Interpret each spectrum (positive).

spec = Spectrum(title=1, precMz=419.1700, chargeState="1+", m_z=[239.1065, 281.1169, 295.1329, 299.1274, 313.1432, 327.1223, 327.1589, 341.1382, 341.1747, 355.1541, 359.1487, 369.1328, 373.1644, 387.1444, 387.1808, 401.1596, 401.1958, 419.1688], height=[104, 139, 114, 123, 149, 155, 105, 187, 105, 108, 216, 104, 127, 184, 122, 168, 175, 999], annotation=["C16H15O2+", "C18H17O3+", "C19H19O3+", "C18H19O4+", "C19H21O4+", "C19H19O5+ (loss of C3H8O3)", "C20H23O4+ (loss of C2H4O4)", "C20H21O5+ (loss of C2H6O3)", "C21H25O4+ (loss of CH2O4)", "C21H23O5+ (loss of CH2O2 + H2O)", "C20H23O6+ (loss of C2H4O2)", "C21H21O6+ (loss of CH6O2)", "C21H25O6+ (loss of CH2O2)", "", "", "C22H25O7+ (loss of H2O)", "", "precursor"])
The ion is C22H27O8+. Estimated probability 1.00. RT 411 s.

spec = Spectrum(title=2, precMz=262.1650, chargeState="1+", m_z=[93.0696, 107.0853, 109.1010, 111.0803, 117.0696, 119.0853, 129.0545, 135.0803, 139.0751, 153.0909, 163.0751, 167.1065, 181.0857, 199.0963, 213.1120, 220.0966], height=[104, 37, 32, 25, 31, 33, 24, 334, 118, 279, 39, 36, 999, 92, 221, 20], annotation=["C7H9+", "", "", "", "", "", "", "C9H11O+", "C8H11O2+", "C9H13O2+", "", "", "C10H13O3+ (loss of C2H11NO2)", "C10H15O4+ (loss of C2H9NO)", "C11H17O4+ (loss of CH7NO)", ""])
C12H24NO5+; most likely C12H20O5 as [M+NH4]+. No structure assigned. Estimated probability 0.98. RT 410 s.

spec = Spectrum(title=3, precMz=277.1436, chargeState="1+", m_z=[143.0855, 157.0496, 157.1012, 161.0710, 171.0804, 171.1169, 175.0754, 189.0911, 189.1274, 199.1119, 203.0705, 203.1067, 217.0861, 217.1225, 231.1382, 245.1176, 259.1332, 277.1439], height=[322, 293, 416, 509, 276, 319, 334, 524, 262, 283, 286, 394, 771, 714, 338, 283, 359, 999], annotation=["C11H11+", "C7H9O4+", "C12H13+", "", "C12H11O+", "C13H15+", "C11H11O2+", "C12H13O2+ (loss of C4H8O2)", "C13H17O+ (loss of C3H4O3)", "C14H15O+ (loss of C2H6O3)", "C12H11O3+ (loss of C4H10O)", "C13H15O2+ (loss of C3H6O2)", "C13H13O3+ (loss of C3H8O)", "C14H17O2+ (loss of C2H4O2)", "C15H19O2+ (loss of CH2O2)", "C15H17O3+ (loss of CH4O)", "C16H19O3+ (loss of H2O)", "precursor"])
The ion is C16H21O4+. Estimated probability 1.00. RT 412 s.

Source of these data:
MS platform: Orbitrap Fusion Lumos
Preparation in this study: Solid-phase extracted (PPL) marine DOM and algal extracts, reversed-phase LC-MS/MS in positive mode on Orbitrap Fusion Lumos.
This injection: method: positive mode, MS2, Orbitrap Fusion Lumos; material: marine dissolved organic matter
Dataset: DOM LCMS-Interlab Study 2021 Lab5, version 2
